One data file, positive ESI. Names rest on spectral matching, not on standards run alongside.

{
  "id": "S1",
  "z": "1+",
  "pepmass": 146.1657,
  "peak_list": [[41.0381, 4, "C3H5+"], [42.0334, 16, "C2H4N+"], [44.0493, 4, "C2H6N+"], [55.0535, 20, "C4H7+"], [58.0642, 13, "C3H8N+"], [63.9273, 4], [72.0799, 100, "C4H10N+ (*CCCCN)"], [84.0803, 48]]
}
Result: Level 2: spermidine | C7H19N3 | [M+H]+ | NCCCCNCCCN. Belongs to Organic nitrogen compounds > Organonitrogen compounds. Retention time: 54 s.

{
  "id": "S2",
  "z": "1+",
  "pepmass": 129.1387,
  "peak_list": [[44.0493, 5, "C2H6N+"], [55.9337, 6], [56.9415, 5], [58.0650, 24, "C3H8N+"], [72.0811, 6, "C4H10N+"], [72.9361, 4], [83.0481, 4], [84.0802, 16, "C5H10N+"], [112.1115, 100, "C7H14N+"], [129.1382, 92, "C7H17N2+ (precursor)"]]
}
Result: The ion is C7H17N2+. Estimated probability 1.00. Retention time: 51 s.

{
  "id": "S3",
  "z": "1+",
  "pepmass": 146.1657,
  "peak_list": [[58.0648, 8, "C3H8N+"], [72.0803, 100, "C4H10N+ (*CCCCN)"], [84.0804, 13], [112.1120, 12]]
}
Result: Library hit: spermidine; C7H19N3; [M+H]+; NCCCCNCCCN. Compound class: Organic nitrogen compounds / Organonitrogen compounds. Retention time: 52 s.

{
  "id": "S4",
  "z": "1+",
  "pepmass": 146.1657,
  "peak_list": [[41.0384, 4, "C3H5+"], [42.0336, 14, "C2H4N+"], [44.0489, 4, "C2H6N+"], [55.0535, 31, "C4H7+"], [58.0649, 35, "C3H8N+"], [70.0640, 3, "C4H8N+"], [72.0802, 100, "C4H10N+ (*CCCCN)"], [73.0836, 3], [84.0806, 54]]
}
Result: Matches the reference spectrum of spermidine. Formula C7H19N3, ion [M+H]+, structure NCCCCNCCCN. Class: Organic nitrogen compounds > Organonitrogen compounds. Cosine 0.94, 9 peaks. Retention time: 52 s.

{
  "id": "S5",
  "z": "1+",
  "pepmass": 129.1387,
  "peak_list": [[41.0383, 21, "C3H5+"], [42.0335, 52, "C2H4N+"], [55.0546, 6, "C4H7+"], [56.0492, 12, "C3H6N+"], [58.0640, 21, "C3H8N+"], [72.0798, 20, "C4H10N+"], [84.0812, 100, "C5H10N+"]]
}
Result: Likely formula C7H16N2 ([M+H]+, ion C7H17N2+). Estimated probability 0.98. Retention time: 51 s.
Chance of each structure for C7H16N2 [M+H]+: N,N-Dimethyl-N-(4-piperidinyl)amine, CN(C)C1CCNCC1: 0.19; N-ethylpiperidin-4-amine, CCNC1CCNCC1: 0.04; other: 0.77

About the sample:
Listed for the study as a whole: Aspergillus parvulus, Aspergillus christenseniae, Talaromyces islandicus, Penicillium cf. griseofulvum
Instrument: 6545 Q-TOF LC/MS
Project: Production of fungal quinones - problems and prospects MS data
